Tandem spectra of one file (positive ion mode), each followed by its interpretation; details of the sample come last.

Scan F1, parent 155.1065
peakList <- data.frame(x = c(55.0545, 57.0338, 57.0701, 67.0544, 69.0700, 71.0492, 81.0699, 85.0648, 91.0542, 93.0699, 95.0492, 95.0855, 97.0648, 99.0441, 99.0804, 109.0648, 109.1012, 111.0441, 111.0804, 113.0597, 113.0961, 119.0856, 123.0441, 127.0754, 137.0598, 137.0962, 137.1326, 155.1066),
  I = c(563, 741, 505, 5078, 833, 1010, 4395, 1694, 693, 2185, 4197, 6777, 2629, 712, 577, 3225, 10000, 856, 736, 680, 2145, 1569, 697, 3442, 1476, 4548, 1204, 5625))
Likely formula C9H14O2 ([M+H]+, ion C9H15O2+). RT 12.3 min.
Structure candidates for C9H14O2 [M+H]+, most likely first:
0.18 5-pent-1-enyloxolan-2-one, CCCC=CC1CCC(=O)O1
0.82 other
Assigned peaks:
55.0545 = C4H7+
57.0338 = C3H5O+
57.0701 = C4H9+
67.0544 = C5H7+
69.0700 = C5H9+
71.0492 = C4H7O+
81.0699 = C6H9+
85.0648 = C5H9O+
91.0542 = C7H7+
93.0699 = C7H9+
95.0492 = C6H7O+
95.0855 = C7H11+
97.0648 = C6H9O+
99.0441 = C5H7O2+
99.0804 = C6H11O+
109.0648 = C7H9O+
109.1012 = C8H13+
111.0441 = C6H7O2+
111.0804 = C7H11O+
113.0597 = C6H9O2+
113.0961 = C7H13O+
119.0856 = C9H11+
127.0754 = C7H11O2+
137.0962 = C9H13O+
155.1066 = C9H15O2+ precursor

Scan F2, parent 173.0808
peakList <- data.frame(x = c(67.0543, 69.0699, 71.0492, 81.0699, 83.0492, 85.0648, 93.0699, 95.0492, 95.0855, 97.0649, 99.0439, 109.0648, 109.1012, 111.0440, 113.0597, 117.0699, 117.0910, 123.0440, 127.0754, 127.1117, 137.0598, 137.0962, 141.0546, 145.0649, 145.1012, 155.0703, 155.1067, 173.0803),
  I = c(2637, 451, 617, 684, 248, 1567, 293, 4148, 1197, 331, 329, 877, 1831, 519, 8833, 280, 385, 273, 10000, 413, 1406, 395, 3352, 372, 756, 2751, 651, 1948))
Composition C8H13O4+; not identified further. RT 12.3 min.
Assigned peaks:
67.0543 = C5H7+
69.0699 = C5H9+
71.0492 = C4H7O+
81.0699 = C6H9+
85.0648 = C5H9O+
95.0492 = C6H7O+
95.0855 = C7H11+
109.0648 = C7H9O+
111.0440 = C6H7O2+
113.0597 = C6H9O2+
127.0754 = C7H11O2+
137.0598 = C8H9O2+
141.0546 = C7H9O3+
155.0703 = C8H11O3+
173.0803 = C8H13O4+ precursor

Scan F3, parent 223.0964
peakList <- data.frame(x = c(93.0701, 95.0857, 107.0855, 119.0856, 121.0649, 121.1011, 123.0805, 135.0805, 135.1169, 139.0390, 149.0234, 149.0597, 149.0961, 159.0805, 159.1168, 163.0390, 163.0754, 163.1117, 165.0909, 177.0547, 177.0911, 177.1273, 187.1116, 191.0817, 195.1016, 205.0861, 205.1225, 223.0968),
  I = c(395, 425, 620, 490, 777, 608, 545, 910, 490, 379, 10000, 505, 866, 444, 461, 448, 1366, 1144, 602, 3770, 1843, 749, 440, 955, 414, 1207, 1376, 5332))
Composition C12H15O4+; not identified further. RT 12.4 min.
Assigned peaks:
95.0857 = C7H11+
107.0855 = C8H11+
119.0856 = C9H11+
121.0649 = C8H9O+
121.1011 = C9H13+
123.0805 = C8H11O+
135.0805 = C9H11O+
135.1169 = C10H15+
149.0234 = C8H5O3+
149.0597 = C9H9O2+
149.0961 = C10H13O+
159.0805 = C11H11O+
163.0390 = C9H7O3+
163.0754 = C10H11O2+
165.0909 = C10H13O2+
177.0547 = C10H9O3+
177.0911 = C11H13O2+
195.1016 = C11H15O3+
205.0861 = C12H13O3+
223.0968 = C12H15O4+ precursor

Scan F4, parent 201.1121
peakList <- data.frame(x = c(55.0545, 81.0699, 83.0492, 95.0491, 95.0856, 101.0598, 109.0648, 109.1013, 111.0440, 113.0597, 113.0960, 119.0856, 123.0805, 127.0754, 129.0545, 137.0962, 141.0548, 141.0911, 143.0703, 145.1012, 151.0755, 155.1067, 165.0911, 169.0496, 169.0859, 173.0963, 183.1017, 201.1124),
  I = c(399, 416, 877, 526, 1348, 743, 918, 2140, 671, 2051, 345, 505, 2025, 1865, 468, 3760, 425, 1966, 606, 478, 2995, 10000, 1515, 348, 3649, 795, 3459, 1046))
Composition C10H17O4+; not identified further. RT 12.4 min.
Assigned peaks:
81.0699 = C6H9+
83.0492 = C5H7O+
95.0491 = C6H7O+
95.0856 = C7H11+
101.0598 = C5H9O2+
109.0648 = C7H9O+
109.1013 = C8H13+
111.0440 = C6H7O2+
113.0597 = C6H9O2+
119.0856 = C9H11+
123.0805 = C8H11O+
127.0754 = C7H11O2+
129.0545 = C6H9O3+
137.0962 = C9H13O+
141.0548 = C7H9O3+
141.0911 = C8H13O2+
143.0703 = C7H11O3+
151.0755 = C9H11O2+
155.1067 = C9H15O2+
165.0911 = C10H13O2+
169.0859 = C9H13O3+
183.1017 = C10H15O3+
201.1124 = C10H17O4+ precursor

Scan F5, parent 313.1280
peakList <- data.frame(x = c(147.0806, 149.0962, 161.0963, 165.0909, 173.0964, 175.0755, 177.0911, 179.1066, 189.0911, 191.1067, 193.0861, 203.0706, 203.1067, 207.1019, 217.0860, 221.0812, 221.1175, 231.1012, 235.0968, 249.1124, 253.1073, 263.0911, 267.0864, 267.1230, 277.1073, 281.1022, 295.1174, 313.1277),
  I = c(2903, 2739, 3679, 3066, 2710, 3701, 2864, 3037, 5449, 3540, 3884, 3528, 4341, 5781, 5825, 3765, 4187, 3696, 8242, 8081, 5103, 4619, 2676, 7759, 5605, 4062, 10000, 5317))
Likely formula C15H20O7 ([M+H]+, ion C15H21O7+). RT 12.4 min.
Assigned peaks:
147.0806 = C10H11O+
149.0962 = C10H13O+
161.0963 = C11H13O+
165.0909 = C10H13O2+
173.0964 = C12H13O+
175.0755 = C11H11O2+
177.0911 = C11H13O2+
179.1066 = C11H15O2+
189.0911 = C12H13O2+
191.1067 = C12H15O2+
193.0861 = C11H13O3+
203.0706 = C12H11O3+
203.1067 = C13H15O2+
207.1019 = C12H15O3+
217.0860 = C13H13O3+
221.0812 = C12H13O4+
221.1175 = C13H17O3+
231.1012 = C14H15O3+
235.0968 = C13H15O4+
249.1124 = C14H17O4+
253.1073 = C13H17O5+
263.0911 = C14H15O5+
267.0864 = C13H15O6+
267.1230 = C14H19O5+
277.1073 = C15H17O5+
281.1022 = C14H17O6+
295.1174 = C15H19O6+
313.1277 = C15H21O7+ precursor

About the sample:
Source given for the study: environmental samples
Run details: material: marine dissolved organic matter, PPL extract; method: laboratory 24; extract: PPL solid-phase extraction
Project: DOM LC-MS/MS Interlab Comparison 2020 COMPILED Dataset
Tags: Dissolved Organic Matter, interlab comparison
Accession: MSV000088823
